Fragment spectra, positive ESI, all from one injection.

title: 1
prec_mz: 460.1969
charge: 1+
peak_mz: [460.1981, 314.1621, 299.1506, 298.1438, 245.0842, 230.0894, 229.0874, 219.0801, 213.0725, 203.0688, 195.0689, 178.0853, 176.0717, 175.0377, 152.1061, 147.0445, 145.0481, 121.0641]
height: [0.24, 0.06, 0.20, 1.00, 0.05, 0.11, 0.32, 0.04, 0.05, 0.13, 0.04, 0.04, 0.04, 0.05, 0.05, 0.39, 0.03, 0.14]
C24H30NO8+; most likely C24H29NO8 as [M+H]+. No structure assigned. (p = 0.90). RT 2.6 min.
Peak assignments: 121.0641 C8H9O+ | 147.0445 C9H7O2+ | 152.1061 C9H14NO+ | 178.0853 C10H12NO2+ | 219.0801 C16H11O+ | 229.0874 C17H11N+• | 298.1438 C18H20NO3+ | 299.1506 C18H21NO3+• | 460.1981 precursor
Structure candidates for C24H29NO8 [M+H]+, most likely first: CN(CCc1ccc(OC2OC(CO)C(O)C(O)C2O)cc1)C(=O)C=Cc1ccc(O)cc1 (in silico) (10%) | something else (90%)

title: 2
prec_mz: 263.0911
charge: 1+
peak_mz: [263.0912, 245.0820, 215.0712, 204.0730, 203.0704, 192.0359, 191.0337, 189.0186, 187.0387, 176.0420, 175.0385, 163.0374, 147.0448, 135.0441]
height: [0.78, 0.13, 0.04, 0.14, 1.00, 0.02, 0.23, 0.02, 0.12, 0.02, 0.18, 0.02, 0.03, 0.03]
C14H15O5+; most likely C14H14O5 as [M+H]+. No structure assigned. Class: Coumarins and derivatives. (p = 1.00). RT 2.6 min.
Peak assignments: 175.0385 C10H7O3+ (C4H8O2 lost) | 187.0387 C11H7O3+ (C3H8O2 lost) | 191.0337 C10H7O4+ (C4H8O lost) | 203.0704 C12H11O3+ (C2H4O2 lost) | 263.0912 precursor
Structure candidates for C14H14O5 [M+H]+, most likely first: Khellactone, CC1(C)Oc2ccc3ccc(=O)oc3c2C(O)C1O (30%) | CC1(C)Oc2c(ccc3ccc(=O)oc23)C(O)C1O (13%) | CC1(C)Oc2cc3oc(=O)ccc3cc2C(O)C1O (6%) | CC1(C)Oc2ccc3c(=O)ccoc3c2C(O)C1O (5%) | something else (46%)

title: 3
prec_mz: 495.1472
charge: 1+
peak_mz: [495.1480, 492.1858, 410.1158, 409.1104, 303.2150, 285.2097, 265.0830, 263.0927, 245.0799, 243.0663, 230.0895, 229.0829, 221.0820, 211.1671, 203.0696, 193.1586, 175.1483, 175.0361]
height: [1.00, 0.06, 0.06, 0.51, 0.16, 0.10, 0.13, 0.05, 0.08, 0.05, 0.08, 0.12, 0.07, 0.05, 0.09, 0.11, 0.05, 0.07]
Ion formula C21H28NaO12+; adduct and structure open. (p = 0.93). RT 2.7 min.
Peak assignments: 175.0361 C8H8NaO3+ | 175.1483 C13H19+ | 193.1586 C13H21O+ | 203.0696 C12H11O3+ | 229.0829 C12H14NaO3+ | 245.0799 C14H13O4+ | 265.0830 C15H14NaO3+ | 495.1480 precursor

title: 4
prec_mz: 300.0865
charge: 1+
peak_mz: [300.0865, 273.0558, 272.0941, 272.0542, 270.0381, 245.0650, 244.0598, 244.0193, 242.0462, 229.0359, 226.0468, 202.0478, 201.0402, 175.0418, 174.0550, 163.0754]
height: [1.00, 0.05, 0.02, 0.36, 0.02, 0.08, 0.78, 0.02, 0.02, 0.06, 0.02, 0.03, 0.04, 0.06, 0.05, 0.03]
C16H14NO5+; most likely C16H13NO5 as [M+H]+. No structure assigned. (p = 0.91). RT 2.8 min.
Peak assignments: 174.0550 C10H8NO2+ | 244.0598 C13H10NO4+ (C3H4O lost) | 272.0542 C14H10NO5+ (C2H4 lost) | 300.0865 precursor

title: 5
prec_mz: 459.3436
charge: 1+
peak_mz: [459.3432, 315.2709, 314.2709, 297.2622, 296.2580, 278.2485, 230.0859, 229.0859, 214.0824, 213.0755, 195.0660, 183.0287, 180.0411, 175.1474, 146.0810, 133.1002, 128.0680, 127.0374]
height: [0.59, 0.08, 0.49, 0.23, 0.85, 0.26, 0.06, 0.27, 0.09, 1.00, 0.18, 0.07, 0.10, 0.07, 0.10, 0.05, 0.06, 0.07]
C24H47N2O6+; most likely C24H46N2O6 as [M+H]+. No structure assigned. (p = 0.96). RT 2.8 min.
Peak assignments: 133.1002 C10H13+ | 146.0810 C6H12NO3+ | 175.1474 C13H19+ | 183.0287 C8H7O5+ | 195.0660 C10H11O4+ | 213.0755 C10H13O5+ | 229.0859 C14H13O3+ | 278.2485 C18H32NO+ | 296.2580 C18H34NO2+ | 314.2709 C21H34N2+• | 459.3432 precursor

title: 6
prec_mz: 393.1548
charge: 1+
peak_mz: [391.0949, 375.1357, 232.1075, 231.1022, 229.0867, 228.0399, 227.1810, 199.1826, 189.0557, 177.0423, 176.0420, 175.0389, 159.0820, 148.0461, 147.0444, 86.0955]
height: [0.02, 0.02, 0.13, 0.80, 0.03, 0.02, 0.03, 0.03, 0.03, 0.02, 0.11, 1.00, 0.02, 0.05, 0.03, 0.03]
C20H25O8+; most likely C20H24O8 as [M+H]+. No structure assigned. (p = 0.90). RT 2.8 min.
Peak assignments: 175.0389 C10H7O3+ | 231.1022 C14H15O3+
Structure candidates for C20H24O8 [M+H]+, most likely first: CC(C)=CCc1cc2ccc(=O)oc2cc1OC1OC(CO)C(O)C(O)C1O (14%) | CC(C)=CCc1c(OC2(O)C(CO)OCC(O)C2O)ccc2ccc(=O)oc12 (7%) | CC(C)=CCc1ccc2oc(=O)c(OC3OC(CO)C(O)C(O)C3O)cc2c1 (5%) | CC(C)=CCc1c(OC2OC(CO)C(O)C(O)C2O)ccc2ccc(=O)oc12 (4%) | something else (70%)

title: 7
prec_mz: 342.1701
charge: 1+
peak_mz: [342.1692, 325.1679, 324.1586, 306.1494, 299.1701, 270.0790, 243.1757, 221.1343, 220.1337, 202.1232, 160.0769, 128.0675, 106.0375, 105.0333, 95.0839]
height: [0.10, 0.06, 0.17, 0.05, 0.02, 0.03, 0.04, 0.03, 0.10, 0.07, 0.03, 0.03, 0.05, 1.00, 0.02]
Ion formula C20H24NO4+; adduct and structure open. (p = 1.00). RT 3.0 min.
Peak assignments: 105.0333 C7H5O+ | 202.1232 C13H16NO+ | 220.1337 C13H18NO2+ | 306.1494 C20H20NO2+ (2 H2O lost) | 324.1586 C20H22NO3+ (H2O lost) | 342.1692 precursor

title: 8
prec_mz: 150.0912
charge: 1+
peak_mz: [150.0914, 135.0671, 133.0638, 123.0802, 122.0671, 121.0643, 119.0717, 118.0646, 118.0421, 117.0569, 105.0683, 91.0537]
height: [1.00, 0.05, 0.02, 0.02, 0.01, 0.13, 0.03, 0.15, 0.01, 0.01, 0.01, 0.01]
Ion formula C9H12NO+; adduct and structure open. (p = 1.00). RT 3.2 min.
Peak assignments: 91.0537 C7H7+ (C2H5NO lost) | 118.0646 C8H8N+ (CH4O lost) | 121.0643 C8H9O+ (CH3N lost) | 123.0802 C8H11O+ (HCN lost) | 133.0638 C9H9O+ (NH3 lost) | 135.0671 C8H9NO+• | 150.0914 precursor

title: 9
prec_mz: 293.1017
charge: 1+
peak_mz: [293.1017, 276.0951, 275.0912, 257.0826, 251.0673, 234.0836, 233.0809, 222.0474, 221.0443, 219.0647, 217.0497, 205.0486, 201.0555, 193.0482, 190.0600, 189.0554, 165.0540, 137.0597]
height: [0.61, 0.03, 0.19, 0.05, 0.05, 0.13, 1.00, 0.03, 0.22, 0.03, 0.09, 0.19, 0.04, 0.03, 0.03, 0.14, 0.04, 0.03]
C15H17O6+; most likely C15H16O6 as [M+H]+. No structure assigned. (p = 0.99). RT 3.3 min.
Peak assignments: 165.0540 C9H9O3+ | 189.0554 C11H9O3+ | 205.0486 C11H9O4+ (C4H8O2 lost) | 217.0497 C12H9O4+ (C3H8O2 lost) | 221.0443 C11H9O5+ (C4H8O lost) | 233.0809 C13H13O4+ (C2H4O2 lost) | 275.0912 C15H15O5+ (H2O lost) | 293.1017 precursor
Structure candidates for C15H16O6 [M+H]+, most likely first: Grandmarin, COc1cc2c(c3oc(=O)ccc13)C(O)C(O)C(C)(C)O2 (32%) | something else (68%)

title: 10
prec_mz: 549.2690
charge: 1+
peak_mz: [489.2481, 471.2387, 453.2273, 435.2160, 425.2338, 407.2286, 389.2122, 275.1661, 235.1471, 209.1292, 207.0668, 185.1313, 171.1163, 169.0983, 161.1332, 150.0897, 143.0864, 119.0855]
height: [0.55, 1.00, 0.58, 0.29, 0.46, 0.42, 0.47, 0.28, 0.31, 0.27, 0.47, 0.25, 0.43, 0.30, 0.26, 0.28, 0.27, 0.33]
Ion formula C29H41O10+; adduct and structure open. (p = 0.96). RT 3.3 min.
Peak assignments: 119.0855 C9H11+ | 161.1332 C12H17+ | 171.1163 C13H15+ | 185.1313 C14H17+ | 235.1471 C18H19+ | 389.2122 C26H29O3+ | 407.2286 C19H35O9+ | 425.2338 C26H33O5+ | 435.2160 C27H31O5+ | 453.2273 C27H33O6+ (C2H8O4 lost) | 471.2387 C27H35O7+ (C2H6O3 lost) | 489.2481 C27H37O8+ (C2H4O2 lost)

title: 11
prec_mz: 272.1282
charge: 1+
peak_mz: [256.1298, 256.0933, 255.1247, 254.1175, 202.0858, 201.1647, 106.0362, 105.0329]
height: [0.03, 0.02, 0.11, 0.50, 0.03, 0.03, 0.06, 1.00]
C16H18NO3+; most likely C16H17NO3 as [M+H]+. No structure assigned. (p = 0.94). RT 3.4 min.
Peak assignments: 105.0329 C7H5O+ | 254.1175 C16H16NO2+ (H2O lost) | 255.1247 C16H17NO2+•
Structure candidates for C16H17NO3 [M+H]+, most likely first: Tembamide, COc1ccc(C(O)CNC(=O)c2ccccc2)cc1 (45%) | [3-[1-hydroxy-2-(methylamino)ethyl]phenyl] benzoate, CNCC(O)c1cccc(OC(=O)c2ccccc2)c1 (4%) | something else (51%)

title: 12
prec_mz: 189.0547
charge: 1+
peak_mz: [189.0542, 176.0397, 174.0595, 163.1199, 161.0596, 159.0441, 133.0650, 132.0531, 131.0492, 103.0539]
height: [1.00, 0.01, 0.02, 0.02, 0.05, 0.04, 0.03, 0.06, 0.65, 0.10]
Ion formula C11H9O3+; adduct and structure open. (p = 1.00). RT 3.6 min.
Peak assignments: 103.0539 C8H7+ (C3H2O3 lost) | 131.0492 C9H7O+ (C2H2O2 lost) | 133.0650 C9H9O+ (C2O2 lost) | 159.0441 C10H7O2+ (CH2O lost) | 161.0596 C10H9O2+ (CO lost) | 189.0542 precursor
Structure candidates for C11H10O4 [M+H-H2O]+, most likely first: 8-(hydroxymethyl)-7-methoxy-2H-chromen-2-one, COc1ccc2ccc(=O)oc2c1CO (11%) | something else (89%)

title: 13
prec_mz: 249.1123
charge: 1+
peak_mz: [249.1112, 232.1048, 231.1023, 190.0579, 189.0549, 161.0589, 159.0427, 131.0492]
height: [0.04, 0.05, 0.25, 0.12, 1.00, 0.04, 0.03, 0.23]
C14H17O4+; most likely C14H16O4 as [M+H]+. No structure assigned. Class: Coumarins and derivatives. (p = 1.00). RT 3.6 min.
Peak assignments: 131.0492 C9H7O+ | 161.0589 C10H9O2+ (C4H8O2 lost) | 189.0549 C11H9O3+ (C3H8O lost) | 231.1023 C14H15O3+ (H2O lost) | 249.1112 precursor
Structure candidates for C14H16O4 [M+H]+, most likely first: COc1ccc2ccc(=O)oc2c1CCC(C)O (in silico) (8%) | 7-hydroxy-8-(2-hydroxy-3-methylbutan-2-yl)chromen-2-one, CC(C)C(C)(O)c1c(O)ccc2ccc(=O)oc12 (3%) | something else (89%)

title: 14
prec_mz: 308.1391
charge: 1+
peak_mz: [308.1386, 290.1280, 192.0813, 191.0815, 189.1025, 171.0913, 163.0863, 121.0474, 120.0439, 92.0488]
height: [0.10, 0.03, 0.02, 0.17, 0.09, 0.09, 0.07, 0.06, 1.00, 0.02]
C18H18N3O2+; most likely C18H17N3O2 as [M+H]+. No structure assigned. (p = 0.89). RT 3.7 min.
Peak assignments: 120.0439 C7H6NO+ | 163.0863 C9H11N2O+ | 171.0913 C11H11N2+ | 189.1025 C11H13N2O+ | 191.0815 C10H11N2O2+ | 308.1386 precursor

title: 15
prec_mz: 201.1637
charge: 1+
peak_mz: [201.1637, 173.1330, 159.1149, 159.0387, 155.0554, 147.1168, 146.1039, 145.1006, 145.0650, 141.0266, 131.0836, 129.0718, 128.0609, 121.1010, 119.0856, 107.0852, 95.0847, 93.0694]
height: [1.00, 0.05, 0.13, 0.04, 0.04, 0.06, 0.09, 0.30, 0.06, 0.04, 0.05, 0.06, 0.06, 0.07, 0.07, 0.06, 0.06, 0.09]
Ion formula C15H21+; adduct and structure open. (p = 1.00). RT 3.9 min.
Peak assignments: 93.0694 C7H9+ | 95.0847 C7H11+ | 107.0852 C8H11+ (C7H10 lost) | 119.0856 C9H11+ (C6H10 lost) | 121.1010 C9H13+ (C6H8 lost) | 145.1006 C11H13+ (C4H8 lost) | 147.1168 C11H15+ (C4H6 lost) | 173.1330 C13H17+ (C2H4 lost) | 201.1637 precursor

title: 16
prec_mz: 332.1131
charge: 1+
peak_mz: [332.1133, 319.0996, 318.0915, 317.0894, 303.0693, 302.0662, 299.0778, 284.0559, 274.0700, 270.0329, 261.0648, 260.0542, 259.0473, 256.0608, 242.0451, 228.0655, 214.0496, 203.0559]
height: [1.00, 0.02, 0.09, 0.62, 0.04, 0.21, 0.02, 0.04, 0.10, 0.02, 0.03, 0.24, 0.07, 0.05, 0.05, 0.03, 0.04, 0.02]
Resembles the [M+H]+ spectrum of buxifoliadine-H (COc1c(O)ccc2c(=O)c3c(O)cc(O)c(OC)c3n(C)c12, m/z 318.0972); the precursor differs by +CH2. 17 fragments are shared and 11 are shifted. Likely C17H17NO6, observed as [M+H]+. Likely change: one more CH2 (methylated form or homolog). The link is tentative. RT 4.3 min.
Peak assignments: 214.0496 C12H8NO3+ | 228.0655 C13H10NO3+ | 242.0451 C13H8NO4+ (C4H10O2 lost) | 256.0608 C14H10NO4+ (C3H8O2 lost) | 259.0473 C13H9NO5+• | 260.0542 C13H10NO5+ (C4H8O lost) | 274.0700 C14H12NO5+ (C3H6O lost) | 284.0559 C15H10NO5+ (C2H8O lost) | 302.0662 C15H12NO6+ (C2H6 lost) | 317.0894 C16H15NO6+• | 332.1133 precursor

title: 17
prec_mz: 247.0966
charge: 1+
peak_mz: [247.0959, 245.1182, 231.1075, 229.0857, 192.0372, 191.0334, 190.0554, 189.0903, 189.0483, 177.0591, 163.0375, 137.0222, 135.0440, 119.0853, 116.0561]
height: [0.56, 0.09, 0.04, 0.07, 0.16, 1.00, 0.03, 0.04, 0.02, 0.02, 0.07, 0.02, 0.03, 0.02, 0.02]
C14H15O4+; most likely C14H14O4 as [M+H]+. No structure assigned. (p = 0.96). RT 4.3 min.
Peak assignments: 189.0903 C12H13O2+ (C2H2O2 lost) | 191.0334 C10H7O4+ (C4H8 lost) | 229.0857 C14H13O3+ (H2O lost) | 247.0959 precursor

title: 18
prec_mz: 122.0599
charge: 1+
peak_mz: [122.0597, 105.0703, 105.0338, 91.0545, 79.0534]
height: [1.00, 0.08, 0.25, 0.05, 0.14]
Ion formula C7H8NO+; adduct and structure open. Class: Benzene and substituted derivatives. (p = 1.00). RT 4.3 min.
Peak assignments: 79.0534 C6H7+ (HNCO lost) | 105.0338 C7H5O+ (NH3 lost) | 122.0597 precursor

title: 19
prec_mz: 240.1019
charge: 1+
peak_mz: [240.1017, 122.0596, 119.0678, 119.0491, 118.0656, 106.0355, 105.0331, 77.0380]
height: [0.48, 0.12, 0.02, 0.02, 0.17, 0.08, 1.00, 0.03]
Ion formula C15H14NO2+; adduct and structure open. (p = 1.00). RT 4.3 min.
Peak assignments: 105.0331 C7H5O+ | 118.0656 C8H8N+ | 122.0596 C7H8NO+ | 240.1017 precursor

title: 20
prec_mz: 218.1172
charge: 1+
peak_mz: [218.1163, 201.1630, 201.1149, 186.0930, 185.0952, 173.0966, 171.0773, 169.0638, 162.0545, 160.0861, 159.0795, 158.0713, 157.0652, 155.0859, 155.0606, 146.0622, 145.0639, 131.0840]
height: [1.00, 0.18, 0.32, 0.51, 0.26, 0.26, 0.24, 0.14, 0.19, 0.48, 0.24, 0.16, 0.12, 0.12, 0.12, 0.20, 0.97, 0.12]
C13H16NO2+; most likely C13H15NO2 as [M+H]+. No structure assigned. (p = 0.91). RT 4.5 min.
Peak assignments: 145.0639 C10H9O+ (C3H7NO lost) | 155.0859 C12H11+ (CH5NO2 lost) | 157.0652 C11H9O+ (C2H7NO lost) | 159.0795 C11H11O+ (C2H5NO lost) | 162.0545 C9H8NO2+ (C4H8 lost) | 169.0638 C12H9O+ (CH7NO lost) | 173.0966 C12H13O+ (CH3NO lost) | 201.1149 C13H15NO+• | 218.1163 precursor

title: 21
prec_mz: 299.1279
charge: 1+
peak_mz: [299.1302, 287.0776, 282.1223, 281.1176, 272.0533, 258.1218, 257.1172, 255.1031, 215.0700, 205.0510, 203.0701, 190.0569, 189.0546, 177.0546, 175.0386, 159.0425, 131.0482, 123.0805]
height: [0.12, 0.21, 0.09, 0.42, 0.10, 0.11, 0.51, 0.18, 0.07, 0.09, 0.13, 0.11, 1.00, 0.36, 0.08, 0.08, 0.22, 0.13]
Ion formula C18H19O4+; adduct and structure open. (p = 0.99). RT 5.1 min.
Peak assignments: 123.0805 C8H11O+ | 131.0482 C9H7O+ | 175.0386 C10H7O3+ | 177.0546 C10H9O3+ | 189.0546 C11H9O3+ | 203.0701 C12H11O3+ (C6H8O lost) | 215.0700 C13H11O3+ (C5H8O lost) | 257.1172 C16H17O3+ (C2H2O lost) | 281.1176 C18H17O3+ (H2O lost) | 299.1302 precursor

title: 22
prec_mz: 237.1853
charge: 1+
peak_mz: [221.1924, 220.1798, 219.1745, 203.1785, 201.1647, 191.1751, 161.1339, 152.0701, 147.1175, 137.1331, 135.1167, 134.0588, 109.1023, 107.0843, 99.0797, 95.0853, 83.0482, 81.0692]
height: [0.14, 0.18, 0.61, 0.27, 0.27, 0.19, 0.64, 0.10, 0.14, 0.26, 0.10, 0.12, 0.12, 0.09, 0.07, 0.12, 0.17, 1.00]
C15H25O2+; most likely C15H24O2 as [M+H]+. No structure assigned. (p = 0.94). RT 5.1 min.
Peak assignments: 81.0692 C6H9+ | 83.0482 C5H7O+ | 95.0853 C7H11+ | 99.0797 C6H11O+ | 135.1167 C10H15+ | 137.1331 C10H17+ | 147.1175 C11H15+ (C4H10O2 lost) | 219.1745 C15H23O+ (H2O lost)

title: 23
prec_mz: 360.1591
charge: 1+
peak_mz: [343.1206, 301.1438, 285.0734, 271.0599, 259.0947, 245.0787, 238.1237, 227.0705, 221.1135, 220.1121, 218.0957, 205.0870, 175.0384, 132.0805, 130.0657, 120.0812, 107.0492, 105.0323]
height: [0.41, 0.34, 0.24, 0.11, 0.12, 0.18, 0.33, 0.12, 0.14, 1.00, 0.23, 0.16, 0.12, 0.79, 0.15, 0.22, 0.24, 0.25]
C23H22NO3+; most likely C23H21NO3 as [M+H]+. No structure assigned. (p = 0.93). RT 5.6 min.
Peak assignments: 107.0492 C7H7O+ | 120.0812 C8H10N+ | 130.0657 C9H8N+ | 132.0805 C9H10N+ | 175.0384 C10H7O3+ | 218.0957 C16H12N+ | 220.1121 C16H14N+ | 227.0705 C14H11O3+
Structure candidates for C23H21NO3 [M+H]+, most likely first: (2,3-diphenylmorpholin-2-yl) benzoate, O=C(OC1(c2ccccc2)OCCNC1c1ccccc1)c1ccccc1 (17%) | something else (83%)

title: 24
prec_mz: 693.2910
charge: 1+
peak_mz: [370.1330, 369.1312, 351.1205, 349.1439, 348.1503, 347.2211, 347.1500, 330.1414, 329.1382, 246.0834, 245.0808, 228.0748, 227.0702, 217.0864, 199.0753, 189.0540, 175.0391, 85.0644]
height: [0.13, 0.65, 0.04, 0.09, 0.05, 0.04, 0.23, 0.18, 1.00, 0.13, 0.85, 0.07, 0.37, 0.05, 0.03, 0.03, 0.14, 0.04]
Ion formula C38H45O12+; adduct and structure open. (p = 0.99). RT 5.9 min.
Peak assignments: 175.0391 C10H7O3+ | 217.0864 C13H13O3+ | 227.0702 C14H11O3+ | 245.0808 C14H13O4+ | 329.1382 C19H21O5+ | 347.1500 C19H23O6+ | 347.2211 C21H31O4+ | 349.1439 C22H21O4+ | 351.1205 C21H19O5+ | 369.1312 C21H21O6+

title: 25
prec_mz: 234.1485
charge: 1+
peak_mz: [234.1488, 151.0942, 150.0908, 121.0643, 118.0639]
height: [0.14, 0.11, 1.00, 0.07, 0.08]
Ion formula C14H20NO2+; adduct and structure open. (p = 0.95). RT 6.1 min.
Peak assignments: 121.0643 C8H9O+ | 150.0908 C9H12NO+ (C5H8O lost) | 234.1488 precursor

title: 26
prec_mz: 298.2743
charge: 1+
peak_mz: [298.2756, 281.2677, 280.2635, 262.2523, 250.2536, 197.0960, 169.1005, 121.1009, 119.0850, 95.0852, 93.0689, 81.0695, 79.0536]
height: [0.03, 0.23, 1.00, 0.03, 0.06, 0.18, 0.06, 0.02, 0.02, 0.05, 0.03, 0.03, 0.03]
Ion formula C18H36NO2+; adduct and structure open. (p = 1.00). RT 6.2 min.
Peak assignments: 95.0852 C7H11+ | 250.2536 C17H32N+ (CH4O2 lost) | 280.2635 C18H34NO+ (H2O lost) | 298.2756 precursor

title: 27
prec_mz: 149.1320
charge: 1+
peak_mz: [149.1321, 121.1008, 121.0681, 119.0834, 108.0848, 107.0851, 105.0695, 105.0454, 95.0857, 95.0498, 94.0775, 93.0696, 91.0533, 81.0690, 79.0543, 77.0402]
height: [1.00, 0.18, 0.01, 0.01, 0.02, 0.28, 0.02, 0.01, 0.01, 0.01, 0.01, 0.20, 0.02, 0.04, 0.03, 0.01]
Ion formula C11H17+; adduct and structure open. (p = 1.00). RT 6.9 min.
Peak assignments: 79.0543 C6H7+ (C5H10 lost) | 81.0690 C6H9+ (C5H8 lost) | 91.0533 C7H7+ (C4H10 lost) | 93.0696 C7H9+ (C4H8 lost) | 95.0857 C7H11+ (C4H6 lost) | 105.0695 C8H9+ (C3H8 lost) | 107.0851 C8H11+ (C3H6 lost) | 121.1008 C9H13+ (C2H4 lost) | 149.1321 precursor

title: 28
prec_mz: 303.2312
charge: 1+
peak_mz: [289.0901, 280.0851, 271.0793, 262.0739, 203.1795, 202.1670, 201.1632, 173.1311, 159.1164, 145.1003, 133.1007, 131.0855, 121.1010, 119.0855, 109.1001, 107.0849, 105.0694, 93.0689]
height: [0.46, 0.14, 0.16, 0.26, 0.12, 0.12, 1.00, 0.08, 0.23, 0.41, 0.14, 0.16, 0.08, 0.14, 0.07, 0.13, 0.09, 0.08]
Ion formula C20H31O2+; adduct and structure open. (p = 1.00). RT 7.8 min.
Peak assignments: 93.0689 C7H9+ | 105.0694 C8H9+ | 107.0849 C8H11+ | 109.1001 C8H13+ | 119.0855 C9H11+ | 121.1010 C9H13+ | 131.0855 C10H11+ | 133.1007 C10H13+ | 145.1003 C11H13+ | 159.1164 C12H15+ | 201.1632 C15H21+ | 203.1795 C15H23+

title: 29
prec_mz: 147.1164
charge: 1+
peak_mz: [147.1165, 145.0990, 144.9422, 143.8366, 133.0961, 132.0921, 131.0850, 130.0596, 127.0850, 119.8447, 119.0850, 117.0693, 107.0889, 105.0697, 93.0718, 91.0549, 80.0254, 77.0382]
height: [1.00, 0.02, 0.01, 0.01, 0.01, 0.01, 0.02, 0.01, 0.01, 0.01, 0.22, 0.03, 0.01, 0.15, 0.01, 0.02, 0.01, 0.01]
Ion formula C11H15+; adduct and structure open. (p = 1.00). RT 7.9 min.
Peak assignments: 91.0549 C7H7+ (C4H8 lost) | 105.0697 C8H9+ (C3H6 lost) | 117.0693 C9H9+ (C2H6 lost) | 119.0850 C9H11+ (C2H4 lost) | 131.0850 C10H11+ (CH4 lost) | 147.1165 precursor

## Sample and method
Organism: Citrus sinensis
Instrument: maXis 4G
Preparation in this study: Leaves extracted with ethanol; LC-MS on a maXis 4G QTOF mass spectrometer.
Material: leaf
Method: maXis 4G LC-MS
Extract: ethanol
Study: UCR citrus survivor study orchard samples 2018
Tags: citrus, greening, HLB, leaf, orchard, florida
